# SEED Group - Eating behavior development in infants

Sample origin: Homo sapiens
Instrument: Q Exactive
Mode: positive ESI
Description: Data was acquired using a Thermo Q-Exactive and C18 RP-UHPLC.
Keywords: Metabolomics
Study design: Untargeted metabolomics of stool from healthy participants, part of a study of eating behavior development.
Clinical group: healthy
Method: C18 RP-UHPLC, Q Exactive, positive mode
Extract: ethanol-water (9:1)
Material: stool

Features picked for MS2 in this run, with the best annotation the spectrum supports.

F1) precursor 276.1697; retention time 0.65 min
- 259.143 [999] C15H19N2O2+ loss of NH3
- 276.170 [586] C15H22N3O2+ (precursor)
- 230.139 [313]
- 86.095 [288]
- 84.080 [238]
- 175.087 [214] C10H11N2O+
- 120.081 [211] C8H10N+
- 231.150 [192] C14H19N2O+ loss of CH3NO
- 132.102 [188] C6H14NO2+
- 91.053 [147]
- 248.149 [120]
- 189.123 [106]
- 145.061 [104]
- 129.102 [98] C6H13N2O+
- 117.066 [92] C4H9N2O2+
- 60.044 [90] C2H6NO+
- 259.115 [89]
- 203.081 [86] C11H11N2O2+ loss of C4H11N
Annotation: Ion formula C15H22N3O2+; adduct and structure open. Likely class: Carboxylic acids and derivatives. Confidence 0.98.
Candidates for C15H21N3O2 [M+H]+, with the chance of each: 3-(4-aminobutyl)-6-benzylpiperazine-2,5-dione, NCCCCC1NC(=O)C(Cc2ccccc2)NC1=O: 0.11 | other: 0.89

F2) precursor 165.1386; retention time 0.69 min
- 148.112 [999] C10H14N+ loss of NH3
- 120.081 [268] C8H10N+ loss of C2H7N
- 84.081 [157] C5H10N+ loss of C5H7N
- 165.139 [145] C10H17N2+ (precursor)
- 149.116 [47]
- 96.081 [29]
- 82.065 [28]
- 97.076 [23]
- 59.050 [21]
Annotation: Ion formula C10H17N2+; adduct and structure open. Confidence 1.00.

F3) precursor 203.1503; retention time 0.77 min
- 203.150 [999] C8H19N4O2+ (precursor)
- 144.102 [787] C7H14NO2+ loss of CH5N3
- 86.096 [309] C5H12N+
- 97.076 [276] C5H9N2+
- 98.060 [263] C5H8NO+
- 186.124 [252] C8H16N3O2+ loss of NH3
- 156.138 [223]
- 116.071 [185] C5H10NO2+ loss of C3H9N3
- 140.082 [155] C6H10N3O+ loss of C2H9NO
- 102.055 [127] C4H8NO2+
- 158.093 [102] C6H12N3O2+ loss of C2H7N
- 129.020 [94]
- 84.081 [89] C5H10N+
- 72.081 [86] C4H10N+
- 157.108 [82] C6H13N4O+ loss of C2H6O
- 84.960 [80]
- 121.065 [71]
- 161.129 [70] C7H17N2O2+ loss of CH2N2
Annotation: Likely formula C8H18N4O2 ([M+H]+, ion C8H19N4O2+). Confidence 0.80.

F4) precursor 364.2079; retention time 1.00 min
- 86.097 [999] C5H12N+
- 281.149 [749] C14H21N2O4+ loss of CH9NO3
- 127.123 [643] C7H15N2+
- 244.165 [524] C11H22N3O3+
- 227.139 [364] C11H19N2O3+
- 199.144 [351] C10H19N2O2+
- 164.107 [336] C10H14NO+
- 203.139 [334] C9H19N2O3+
- 151.123 [254] C9H15N2+
- 215.139 [218] C10H19N2O3+
- 269.149 [168] C13H21N2O4+ loss of C2H9NO3
- 168.066 [150] C8H10NO3+
- 329.171 [130] C15H25N2O6+ loss of H2O + NH3
- 268.166 [118] C13H22N3O3+ loss of C2H8O4
- 152.107 [116] C9H14NO+
- 155.118 [109] C8H15N2O+
- 96.044 [101] C5H6NO+
- 84.045 [85] C4H6NO+
Annotation: Best ion formula, uncertain: C15H30N3O7+. Confidence 0.69.

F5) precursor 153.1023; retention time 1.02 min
- 153.102 [999] C8H13N2O+ (precursor)
- 135.092 [552] C8H11N2+ loss of H2O
- 123.092 [400] C7H11N2+ loss of CH2O
- 56.965 [109]
- 136.076 [71] C8H10NO+ loss of NH3
- 130.017 [66]
- 108.081 [62] C7H10N+ loss of CH3NO
- 110.060 [50] C6H8NO+ loss of C2H5N
- 110.084 [47]
- 94.065 [42] C6H8N+ loss of C2H5NO
- 112.076 [42] C6H10NO+ loss of C2H3N
- 111.092 [41] C6H11N2+ loss of C2H2O
- 150.001 [38]
- 80.050 [37] C5H6N+ loss of C3H7NO
- 102.022 [35]
- 125.071 [30] C6H9N2O+ loss of C2H4
- 95.060 [29] C5H7N2+ loss of C3H6O
- 136.095 [24]
Annotation: Likely formula C8H12N2O ([M+H]+, ion C8H13N2O+). Confidence 0.81.

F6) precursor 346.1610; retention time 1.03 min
- 114.091 [999] C6H12NO+
- 102.091 [773] C5H12NO+
- 72.081 [660] C4H10N+
- 205.082 [659] C7H13N2O5+
- 142.086 [474] C7H12NO2+
- 90.055 [315] C3H8NO2+
- 170.045 [299] C7H8NO4+
- 88.039 [297] C3H6NO2+
- 318.076 [291]
- 187.071 [262] C7H11N2O4+
- 199.144 [192] C10H19N2O2+
- 124.039 [190] C6H6NO2+
- 86.096 [190] C5H12N+
- 129.102 [168] C6H13N2O+
- 145.061 [147] C5H9N2O3+
- 84.081 [143] C5H10N+
- 159.076 [142] C6H11N2O3+
- 123.117 [132] C9H15+
Annotation: Likely formula C14H23N3O7 ([M+H]+, ion C14H24N3O7+). Confidence 0.97.
Candidates for C14H23N3O7 [M+H]+, with the chance of each: CC(=O)NC(C(=O)NC(CC(=O)O)C(=O)NC(C)C(=O)O)C(C)C (in silico): 0.12 | other: 0.88

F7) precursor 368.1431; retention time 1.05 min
- 297.105 [999] C11H18N2NaO6+ loss of C3H5NO
- 368.143 [982] C14H23N3NaO7+ (precursor)
- 156.027 [342] C4H7NNaO4+
- 159.113 [313] C7H15N2O2+
- 86.097 [176] C5H12N+
- 72.081 [170] C4H10N+
- 70.065 [154] C4H8N+
- 188.071 [150] C11H10NO2+
- 229.098 [128] C13H13N2O2+
- 120.081 [100] C8H10N+
- 207.111 [97] C9H16N2NaO2+
- 146.060 [93] C9H8NO+
- 187.108 [86] C8H15N2O3+
- 84.081 [85] C5H10N+
- 349.140 [83]
- 116.071 [81] C5H10NO2+
- 279.090 [80]
- 287.103 [80]
Annotation: Likely formula C14H23N3O7 ([M+Na]+, ion C14H23N3NaO7+). Another ion of the same compound would help confirm this. Confidence 0.91.

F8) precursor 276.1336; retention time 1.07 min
- 120.081 [999] C8H10N+
- 259.108 [599] C14H15N2O3+ loss of NH3
- 231.113 [575] C13H15N2O2+ loss of CH3NO
- 84.045 [208] C4H6NO+
- 186.091 [110] C12H12NO+ loss of C2H6N2O2
- 260.111 [49]
- 121.084 [42]
- 232.116 [40]
- 234.952 [36]
- 130.123 [36]
- 86.097 [30]
- 85.029 [24]
- 72.081 [22]
Annotation: Ion formula C14H18N3O3+; adduct and structure open. Likely class: Carboxylic acids and derivatives. Confidence 1.00.
Candidates for C14H17N3O3 [M+H]+, with the chance of each: Cyclo(S-Phe-S-Gln), NC(=O)CCC1NC(=O)C(Cc2ccccc2)NC1=O: 0.30 | other: 0.70

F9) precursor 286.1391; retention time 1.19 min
- 86.097 [999] C5H12N+
- 116.071 [645] C5H10NO2+
- 173.092 [360] C7H13N2O3+
- 70.065 [250] C4H8N+
- 155.045 [200] C6H7N2O3+
- 87.044 [160] C4H7O2+
- 132.102 [145] C6H14NO2+
- 151.097 [138] C6H15O4+
- 163.097 [128] C7H15O4+
- 89.060 [127] C4H9O2+
- 127.087 [117] C6H11N2O+
- 240.017 [89]
- 258.028 [81]
- 72.081 [79] C4H10N+
- 155.082 [68] C7H11N2O2+
- 152.071 [61] C8H10NO2+
- 84.081 [60] C5H10N+
- 136.062 [57]
Annotation: Ion formula C12H20N3O5+; adduct and structure open. Confidence 0.92.

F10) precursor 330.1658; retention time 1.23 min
- 312.155 [999] C14H22N3O5+ loss of H2O
- 211.108 [900] C10H15N2O3+
- 141.102 [777] C7H13N2O+
- 89.060 [575] C4H9O2+
- 86.097 [490] C5H12N+
- 133.086 [458]
- 120.066 [401] C4H10NO3+
- 74.060 [332] C3H8NO+
- 144.066 [301] C6H10NO3+
- 70.065 [295] C4H8N+
- 169.097 [282] C8H13N2O2+
- 116.071 [267] C5H10NO2+
- 84.081 [237] C5H10N+
- 129.102 [237] C6H13N2O+
- 313.186 [209]
- 103.039 [197] C4H7O3+
- 102.055 [194] C4H8NO2+
- 72.081 [172] C4H10N+
Annotation: Likely formula C14H23N3O6 ([M+H]+, ion C14H24N3O6+). Confidence 0.78.

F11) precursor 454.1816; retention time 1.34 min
- 370.140 [999] C19H20N3O5+ loss of CH8O4
- 188.071 [757] C11H10NO2+
- 130.065 [277] C9H8N+
- 400.150 [268] C20H22N3O6+ loss of 3 H2O
- 205.097 [257] C11H13N2O2+
- 373.184 [240]
- 418.161 [178] C20H24N3O7+ loss of 2 H2O
- 292.129 [172] C14H18N3O4+
- 70.029 [157] C3H4NO+
- 245.092 [154] C13H13N2O3+
- 382.141 [154] C20H20N3O5+ loss of H8O4
- 138.055 [151] C7H8NO2+
- 144.081 [143] C10H10N+
- 213.123 [137] C10H17N2O3+
- 159.092 [135] C10H11N2+
- 283.108 [95]
- 70.066 [93] C4H8N+
- 146.061 [90] C9H8NO+
Annotation: Likely formula C20H27N3O9 ([M+H]+, ion C20H28N3O9+). Likely class: Carboxylic acids and derivatives. Confidence 0.98.
Candidates for C20H27N3O9 [M+H]+, with the chance of each: O=C(O)C(Cc1c[nH]c2ccccc12)NC(=O)C(CO)NCC(=O)C(O)C(O)C(O)CO (in silico): 0.11 | O=C(O)C(Cc1c[nH]c2ccccc12)NC(=O)C(CO)NCC1(O)OC(CO)C(O)C1O (in silico): 0.03 | other: 0.86

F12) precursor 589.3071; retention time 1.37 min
- 230.139 [999] C11H20NO4+
- 309.180 [773] C16H25N2O4+
- 194.118 [738] C11H16NO2+
- 261.160 [723] C15H21N2O2+
- 217.118 [699] C9H17N2O4+
- 70.065 [648] C4H8N+
- 314.170 [646] C14H24N3O5+
- 291.169 [638] C16H23N2O3+
- 212.128 [578] C11H18NO3+
- 164.107 [500] C10H14NO+
- 505.266 [434]
- 535.278 [346] C26H39N4O8+ loss of 3 H2O
- 98.060 [295] C5H8NO+
- 343.166 [260]
- 126.055 [256] C6H8NO2+
- 86.097 [184] C5H12N+
- 553.288 [171] C26H41N4O9+ loss of 2 H2O
- 72.081 [170] C4H10N+
Annotation: Likely formula C26H44N4O11 ([M+H]+, ion C26H45N4O11+). Confidence 0.98.

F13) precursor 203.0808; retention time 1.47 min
- 157.076 [999] C10H9N2+ loss of CH2O2
- 203.082 [829] C11H11N2O2+ (precursor)
- 130.065 [138] C9H8N+ loss of C2H3NO2
- 156.138 [95]
- 86.096 [86]
- 84.081 [51]
- 184.133 [50]
- 84.960 [48]
- 158.080 [47]
- 121.065 [31]
- 126.055 [28]
- 56.965 [27]
- 185.071 [26]
- 156.175 [24]
- 83.061 [22]
- 157.142 [21]
Annotation: Ion formula C11H11N2O2+; adduct and structure open. Confidence 1.00.
Candidates for C11H10N2O2 [M+H]+, with the chance of each: Imino-tryptophan, N=C(Cc1c[nH]c2ccccc12)C(=O)O: 0.11 | other: 0.89

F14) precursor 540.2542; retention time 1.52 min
- 313.154 [999] C18H21N2O3+
- 216.123 [737] C10H18NO4+
- 116.071 [648] C5H10NO2+
- 341.150 [614]
- 361.176 [540] C19H25N2O5+
- 280.118 [376] C14H18NO5+
- 456.213 [346] C24H30N3O6+ loss of CH8O4
- 198.112 [323] C10H16NO3+
- 150.091 [305] C9H12NO+
- 136.076 [267] C8H10NO+
- 371.160 [209]
- 343.165 [206] C19H23N2O4+
- 180.102 [201] C10H14NO2+
- 315.169 [194] C18H23N2O3+
- 214.086 [190] C13H12NO2+
- 72.081 [180] C4H10N+
- 379.187 [169] C19H27N2O6+
- 70.065 [160] C4H8N+
Annotation: Likely formula C25H37N3O10 ([M+H]+, ion C25H38N3O10+). Likely class: Carboxylic acids and derivatives. Confidence 0.90.
Candidates for C25H37N3O10 [M+H]+, with the chance of each: CC(C)C(NCC(=O)C(O)C(O)C(O)CO)C(=O)NC(Cc1ccc(O)cc1)C(=O)N1CCCC1C(=O)O (in silico): 0.11 | CC(C)C(NC(=O)C(Cc1ccc(O)cc1)NCC(=O)C(O)C(O)C(O)CO)C(=O)N1CCCC1C(=O)O (in silico): 0.06 | other: 0.83

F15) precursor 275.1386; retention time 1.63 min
- 275.139 [999] C15H19N2O3+ (precursor)
- 155.082 [771] C7H11N2O2+
- 121.065 [630] C8H9O+
- 93.070 [38] C7H9+
- 122.068 [29]
- 156.085 [24]
Annotation: Likely formula C15H18N2O3 ([M+H]+, ion C15H19N2O3+). Confidence 0.89.

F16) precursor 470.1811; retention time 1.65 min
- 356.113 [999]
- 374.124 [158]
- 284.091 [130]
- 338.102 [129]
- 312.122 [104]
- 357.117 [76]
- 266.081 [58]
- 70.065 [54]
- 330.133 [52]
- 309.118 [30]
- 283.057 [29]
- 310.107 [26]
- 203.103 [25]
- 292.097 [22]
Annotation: Unassigned.

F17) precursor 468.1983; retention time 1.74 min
- 384.156 [999] C20H22N3O5+ loss of CH8O4
- 188.071 [829] C11H10NO2+
- 205.097 [475] C11H13N2O2+
- 414.166 [344] C21H24N3O6+ loss of 3 H2O
- 130.065 [241] C9H8N+
- 331.086 [235]
- 84.045 [234] C4H6NO+
- 340.091 [194] C14H16N2O8+•
- 432.177 [190] C21H26N3O7+ loss of 2 H2O
- 306.144 [184] C15H20N3O4+
- 159.092 [166] C10H11N2+
- 358.090 [154]
- 75.045 [135] C3H7O2+
- 184.060 [132] C8H10NO4+
- 385.159 [129]
- 245.093 [127] C13H13N2O3+
- 74.060 [125] C3H8NO+
- 367.097 [124]
Annotation: Likely formula C21H29N3O9 ([M+H]+, ion C21H30N3O9+). Likely class: Carboxylic acids and derivatives. Confidence 0.97.
Candidates for C21H29N3O9 [M+H]+, with the chance of each: CC(O)C(NCC(=O)C(O)C(O)C(O)CO)C(=O)NC(Cc1c[nH]c2ccccc12)C(=O)O (in silico): 0.15 | other: 0.85

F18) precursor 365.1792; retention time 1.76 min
- 347.168 [999] C15H24N4NaO4+ loss of H2O
- 365.179 [965] C15H26N4NaO5+ (precursor)
- 229.036 [133]
- 120.081 [127] C8H10N+
- 219.150 [84] C13H19N2O+
- 343.105 [78]
- 348.171 [67]
- 70.064 [54] C4H8N+
- 86.095 [43]
- 72.080 [43] C4H10N+
- 301.154 [39]
- 211.025 [34]
- 221.128 [32]
- 200.973 [28]
- 116.069 [25]
- 227.103 [22]
- 239.104 [21]
Annotation: Likely formula C15H26N4O5 ([M+Na]+, ion C15H26N4NaO5+). Likely class: Polypeptides. Another ion of the same compound would help confirm this. Confidence 0.91.

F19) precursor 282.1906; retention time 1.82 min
- 89.060 [999] C4H9O2+
- 87.044 [501] C4H7O2+
- 133.086 [406]
- 197.129 [305]
- 86.097 [216]
- 211.144 [103]
- 70.065 [83]
- 177.112 [76] C8H17O4+
- 72.081 [75]
- 97.076 [74]
- 69.070 [55] C5H9+
- 237.134 [55] C10H21O6+ loss of C2H7N
- 116.071 [42]
- 121.065 [41] C8H9O+
- 84.081 [39]
- 120.081 [30]
- 111.092 [29]
- 130.086 [26]
Annotation: Ion formula C12H28NO6+; adduct and structure open. Confidence 0.94.

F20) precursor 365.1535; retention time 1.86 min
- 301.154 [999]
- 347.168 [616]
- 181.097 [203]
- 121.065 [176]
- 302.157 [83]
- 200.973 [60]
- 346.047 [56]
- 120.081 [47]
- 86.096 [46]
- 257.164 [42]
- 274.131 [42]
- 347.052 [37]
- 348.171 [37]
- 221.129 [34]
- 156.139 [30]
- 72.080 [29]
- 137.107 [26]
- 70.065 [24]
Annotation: No annotation.
